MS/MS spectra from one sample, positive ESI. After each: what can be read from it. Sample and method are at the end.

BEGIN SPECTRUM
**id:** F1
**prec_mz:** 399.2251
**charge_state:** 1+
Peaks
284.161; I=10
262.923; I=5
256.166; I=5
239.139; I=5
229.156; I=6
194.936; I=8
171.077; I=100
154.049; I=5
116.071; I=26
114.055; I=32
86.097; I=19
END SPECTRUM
Likely formula C18H30N4O6 ([M+H]+, ion C18H31N4O6+). Class: Polypeptides. Confidence 0.99. Elutes at 236 s.
Assigned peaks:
- 284.161 = C13H22N3O4+
- 256.166 = C12H22N3O3+
- 239.139 = C12H19N2O3+
- 229.156 = C11H21N2O3+
- 171.077 = C7H11N2O3+
- 154.049 = C7H8NO3+
- 116.071 = C5H10NO2+
- 114.055 = C5H8NO2+
- 86.097 = C5H12N+

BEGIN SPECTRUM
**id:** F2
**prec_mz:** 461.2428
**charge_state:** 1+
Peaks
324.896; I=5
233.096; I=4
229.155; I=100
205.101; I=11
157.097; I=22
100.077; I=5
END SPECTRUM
Likely formula C20H36N4O6S ([M+H]+, ion C20H37N4O6S+). Confidence 0.97. Elutes at 273 s.
Structure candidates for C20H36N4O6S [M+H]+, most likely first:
- CCC(C)C(NC(=O)C1CCCN1C(=O)C(CCSC)NC(=O)C(N)C(C)O)C(=O)O (in silico) (13%)
- CSCCC(NC(=O)C(N)C(C)O)C(=O)N1CCCC1C(=O)NC(CC(C)C)C(=O)O (in silico) (6%)
- other (81%)
Assigned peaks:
- 229.155 = C11H21N2O3+
- 157.097 = C7H13N2O2+
- 100.077 = C5H10NO+

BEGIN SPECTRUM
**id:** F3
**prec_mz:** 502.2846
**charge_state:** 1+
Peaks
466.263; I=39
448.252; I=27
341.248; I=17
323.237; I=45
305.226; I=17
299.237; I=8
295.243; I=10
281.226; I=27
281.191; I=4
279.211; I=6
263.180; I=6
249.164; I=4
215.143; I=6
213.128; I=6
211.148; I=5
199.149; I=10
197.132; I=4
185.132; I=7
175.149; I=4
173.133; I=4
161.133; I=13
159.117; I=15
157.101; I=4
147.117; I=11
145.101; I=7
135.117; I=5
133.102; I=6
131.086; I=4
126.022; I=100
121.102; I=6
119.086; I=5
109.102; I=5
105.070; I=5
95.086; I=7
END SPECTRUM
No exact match. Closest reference: Taurocholic acid, CC(CCC(O)=NCCS(=O)(=O)O)C1CCC2C3C(O)CC4CC(O)CCC4(C)C3CC(O)C12C ([M+H]+ 516.2990), shifted by -14.0157 (-CH2). That gives C25H43NO7S ([M+H]+). The formula is firmer than the structure. Elutes at 300 s.
Assigned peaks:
- 448.252 = C25H38NO4S+
- 323.237 = C23H31O+
- 305.226 = C23H29+
- 295.243 = C22H31+
- 215.143 = C15H19O+
- 213.128 = C15H17O+
- 211.148 = C16H19+
- 199.149 = C15H19+
- 197.132 = C15H17+
- 185.132 = C14H17+
- 173.133 = C13H17+
- 161.133 = C12H17+
- 159.117 = C12H15+
- 157.101 = C12H13+
- 147.117 = C11H15+
- 145.101 = C11H13+
- 135.117 = C10H15+
- 133.102 = C10H13+
- 131.086 = C10H11+
- 126.022 = C2H8NO3S+
- 121.102 = C9H13+
- 119.086 = C9H11+
- 109.102 = C8H13+
- 105.070 = C8H9+
- 95.086 = C7H11+

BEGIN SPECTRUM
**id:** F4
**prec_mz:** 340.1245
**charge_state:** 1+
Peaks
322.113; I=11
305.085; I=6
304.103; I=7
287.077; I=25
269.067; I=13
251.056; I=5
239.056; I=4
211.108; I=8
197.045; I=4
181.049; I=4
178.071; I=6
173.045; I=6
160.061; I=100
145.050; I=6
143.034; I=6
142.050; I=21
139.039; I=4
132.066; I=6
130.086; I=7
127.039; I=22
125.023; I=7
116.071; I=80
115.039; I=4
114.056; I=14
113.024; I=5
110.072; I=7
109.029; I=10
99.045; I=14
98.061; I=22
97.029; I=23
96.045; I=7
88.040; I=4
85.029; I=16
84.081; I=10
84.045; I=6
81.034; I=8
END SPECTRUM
Composition C12H22NO10+; not identified further. Another ion of the same compound would help confirm this. Confidence 0.94. Elutes at 24 s.
Assigned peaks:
- 322.113 = C12H20NO9+
- 304.103 = C12H18NO8+
- 287.077 = C12H15O8+
- 269.067 = C12H13O7+
- 251.056 = C12H11O6+
- 239.056 = C11H11O6+
- 197.045 = C9H9O5+
- 181.049 = C9H9O4+
- 178.071 = C6H12NO5+
- 173.045 = C7H9O5+
- 160.061 = C6H10NO4+
- 145.050 = C6H9O4+
- 143.034 = C6H7O4+
- 142.050 = C6H8NO3+
- 139.039 = C7H7O3+
- 132.066 = C5H10NO3+
- 130.086 = C6H12NO2+
- 127.039 = C6H7O3+
- 125.023 = C6H5O3+
- 116.071 = C5H10NO2+
- 115.039 = C5H7O3+
- 114.056 = C5H8NO2+
- 113.024 = C5H5O3+
- 109.029 = C6H5O2+
- 99.045 = C5H7O2+
- 98.061 = C5H8NO+
- 97.029 = C5H5O2+
- 96.045 = C5H6NO+
- 88.040 = C3H6NO2+
- 85.029 = C4H5O2+
- 84.081 = C5H10N+
- 84.045 = C4H6NO+
- 81.034 = C5H5O+

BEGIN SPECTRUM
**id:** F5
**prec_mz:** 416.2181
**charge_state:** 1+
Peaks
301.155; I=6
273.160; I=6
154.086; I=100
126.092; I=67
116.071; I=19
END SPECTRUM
Likely formula C22H29N3O5 ([M+H]+, ion C22H30N3O5+). Confidence 1.00. Elutes at 319 s.
Assigned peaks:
- 301.155 = C17H21N2O3+
- 273.160 = C16H21N2O2+
- 154.086 = C8H12NO2+
- 126.092 = C7H12NO+
- 116.071 = C5H10NO2+

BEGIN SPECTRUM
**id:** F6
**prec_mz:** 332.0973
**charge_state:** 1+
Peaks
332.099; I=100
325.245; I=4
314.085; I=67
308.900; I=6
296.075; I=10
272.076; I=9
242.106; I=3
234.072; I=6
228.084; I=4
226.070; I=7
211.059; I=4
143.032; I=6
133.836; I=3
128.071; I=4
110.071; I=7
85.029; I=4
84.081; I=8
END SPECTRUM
C11H19NO9, [M+Na]+: N-acetylneuraminate or an isomer (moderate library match). CC(O)=NC1C(O)CC(O)(C(=O)O)OC1C(O)C(O)CO. Class: Organic oxygen compounds / Organooxygen compounds. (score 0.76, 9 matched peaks). Elutes at 27 s.
Assigned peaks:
- 332.099 = C11H19NNaO9+ (precursor)
- 314.085 = C11H17NNaO8+
- 272.076 = C9H15NNaO7+
- 228.084 = C8H15NNaO5+
- 226.070 = C8H13NNaO5+
- 211.059 = C8H12NaO5+
- 143.032 = C4H8NaO4+

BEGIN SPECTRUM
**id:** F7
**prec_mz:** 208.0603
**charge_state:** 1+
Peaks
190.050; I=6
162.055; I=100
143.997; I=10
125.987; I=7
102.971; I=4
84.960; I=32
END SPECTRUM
Likely formula C10H9NO4 ([M+H]+, ion C10H10NO4+). Class: Indoles and derivatives. Confidence 0.95. Elutes at 185 s.
Structure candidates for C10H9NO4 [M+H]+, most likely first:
- 2-(6-hydroxy-2-oxo-1,3-dihydroindol-3-yl)acetic acid, O=C(O)CC1C(=O)Nc2cc(O)ccc21 (9%)
- 2-(7-hydroxy-2-oxo-1,3-dihydroindol-3-yl)acetic acid, O=C(O)CC1C(=O)Nc2c(O)cccc21 (6%)
- 2-(5-hydroxy-2-oxo-1,3-dihydroindol-3-yl)acetic acid, O=C(O)CC1C(=O)Nc2ccc(O)cc21 (in silico) (4%)
- 2-(5,6-dihydroxy-1H-indol-3-yl)acetic acid, O=C(O)Cc1c[nH]c2cc(O)c(O)cc12 (3%)
- other (78%)
Assigned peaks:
- 190.050 = C10H8NO3+
- 162.055 = C9H8NO2+

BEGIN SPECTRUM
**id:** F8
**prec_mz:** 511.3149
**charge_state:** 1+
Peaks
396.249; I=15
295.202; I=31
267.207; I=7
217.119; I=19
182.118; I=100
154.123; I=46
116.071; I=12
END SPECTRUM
Likely formula C25H42N4O7 ([M+H]+, ion C25H43N4O7+). Class: Polypeptides. Confidence 0.92. Elutes at 335 s.
Assigned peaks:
- 396.249 = C20H34N3O5+
- 295.202 = C16H27N2O3+
- 267.207 = C15H27N2O2+
- 217.119 = C9H17N2O4+
- 182.118 = C10H16NO2+
- 154.123 = C9H16NO+
- 116.071 = C5H10NO2+

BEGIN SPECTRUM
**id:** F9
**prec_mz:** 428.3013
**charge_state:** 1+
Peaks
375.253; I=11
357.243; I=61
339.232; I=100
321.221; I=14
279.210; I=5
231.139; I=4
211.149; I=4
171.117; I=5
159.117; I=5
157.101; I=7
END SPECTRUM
Likely formula C23H38O6 ([M+NH4]+, ion C23H42NO6+). Confidence 0.96. Elutes at 324 s.
Assigned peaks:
- 375.253 = C23H35O4+
- 357.243 = C23H33O3+
- 339.232 = C23H31O2+
- 279.210 = C21H27+
- 231.139 = C15H19O2+
- 211.149 = C16H19+
- 171.117 = C13H15+
- 159.117 = C12H15+
- 157.101 = C12H13+

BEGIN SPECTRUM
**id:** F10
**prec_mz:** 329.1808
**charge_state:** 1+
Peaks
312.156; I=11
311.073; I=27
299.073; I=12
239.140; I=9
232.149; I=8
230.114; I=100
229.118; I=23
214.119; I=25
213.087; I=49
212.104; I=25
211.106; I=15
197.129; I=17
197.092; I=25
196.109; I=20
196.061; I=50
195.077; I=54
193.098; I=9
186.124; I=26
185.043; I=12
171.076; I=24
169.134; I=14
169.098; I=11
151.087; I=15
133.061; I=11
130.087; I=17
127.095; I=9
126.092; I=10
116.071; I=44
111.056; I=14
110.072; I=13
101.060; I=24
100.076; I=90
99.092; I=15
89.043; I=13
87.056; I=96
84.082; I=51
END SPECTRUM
Likely formula C14H24N4O5 ([M+H]+, ion C14H25N4O5+). Confidence 0.96. Elutes at 24 s.
Structure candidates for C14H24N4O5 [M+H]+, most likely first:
- Val-Asn-Pro, CC(C)C(N)C(=O)NC(CC(N)=O)C(=O)N1CCCC1C(=O)O (15%)
- NCCCCC(=O)NC(CC(N)=O)C(=O)N1CCCC1C(=O)O (in silico) (8%)
- other (77%)
Assigned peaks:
- 312.156 = C14H22N3O5+
- 239.140 = C12H19N2O3+
- 230.114 = C9H16N3O4+
- 229.118 = C10H17N2O4+
- 214.119 = C9H16N3O3+
- 213.087 = C9H13N2O4+
- 212.104 = C9H14N3O3+
- 197.129 = C10H17N2O2+
- 197.092 = C9H13N2O3+
- 196.061 = C9H10NO4+
- 195.077 = C9H11N2O3+
- 193.098 = C10H13N2O2+
- 186.124 = C8H16N3O2+
- 185.043 = C6H7N3O4+•
- 171.076 = C7H11N2O3+
- 169.134 = C9H17N2O+
- 169.098 = C8H13N2O2+
- 151.087 = C8H11N2O+
- 133.061 = C4H9N2O3+
- 130.087 = C6H12NO2+
- 126.092 = C7H12NO+
- 116.071 = C5H10NO2+
- 111.056 = C5H7N2O+
- 110.072 = C5H8N3+
- 101.060 = C5H9O2+
- 100.076 = C5H10NO+
- 99.092 = C5H11N2+
- 87.056 = C3H7N2O+
- 84.082 = C5H10N+

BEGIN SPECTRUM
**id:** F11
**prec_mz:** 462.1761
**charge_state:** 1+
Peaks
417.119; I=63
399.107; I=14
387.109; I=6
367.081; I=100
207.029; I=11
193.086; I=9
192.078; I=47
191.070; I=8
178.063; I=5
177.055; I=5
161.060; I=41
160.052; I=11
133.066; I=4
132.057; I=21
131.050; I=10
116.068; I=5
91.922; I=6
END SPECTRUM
Composition C23H28NO9+; not identified further. Class: Coumarinolignans. Confidence 0.98. Elutes at 349 s.
Assigned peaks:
- 417.119 = C21H21O9+
- 399.107 = C21H19O8+
- 387.109 = C20H19O8+
- 367.081 = C20H15O7+
- 207.029 = C10H7O5+
- 193.086 = C11H13O3+
- 192.078 = C11H12O3+•
- 191.070 = C11H11O3+
- 177.055 = C10H9O3+
- 161.060 = C10H9O2+
- 160.052 = C10H8O2+•
- 133.066 = C9H9O+
- 132.057 = C9H8O+•
- 131.050 = C9H7O+

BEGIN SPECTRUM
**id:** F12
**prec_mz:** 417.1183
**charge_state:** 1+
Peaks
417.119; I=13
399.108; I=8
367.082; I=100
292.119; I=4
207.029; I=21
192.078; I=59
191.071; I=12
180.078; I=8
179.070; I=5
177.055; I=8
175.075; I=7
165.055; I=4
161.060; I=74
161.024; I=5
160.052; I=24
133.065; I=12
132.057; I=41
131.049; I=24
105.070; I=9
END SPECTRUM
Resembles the [M+H]+ spectrum of Cleomiscosin A (COc1cc(C2Oc3c(OC)cc4ccc(=O)oc4c3OC2CO)ccc1O, m/z 387.1074); the precursor differs by +CH2O. Formula C21H20O9, [M+H]+. The formula is firmer than the structure. Possibly an in-source product of F11. Elutes at 349 s.
Assigned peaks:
- 417.119 = C21H21O9+ (precursor)
- 399.108 = C21H19O8+
- 367.082 = C20H15O7+
- 207.029 = C10H7O5+
- 192.078 = C11H12O3+•
- 191.071 = C11H11O3+
- 179.070 = C10H11O3+
- 177.055 = C10H9O3+
- 175.075 = C11H11O2+
- 165.055 = C9H9O3+
- 161.060 = C10H9O2+
- 161.024 = C9H5O3+
- 160.052 = C10H8O2+•
- 133.065 = C9H9O+
- 132.057 = C9H8O+•
- 131.049 = C9H7O+
- 105.070 = C8H9+

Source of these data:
Species: Mus musculus
Mass spectrometer: Q Exactive
Preparation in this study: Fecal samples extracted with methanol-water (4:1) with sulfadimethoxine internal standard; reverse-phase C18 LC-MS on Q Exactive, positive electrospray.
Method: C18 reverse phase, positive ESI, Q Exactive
Extract: methanol-water (4:1)
Material: feces
Health: healthy
Study: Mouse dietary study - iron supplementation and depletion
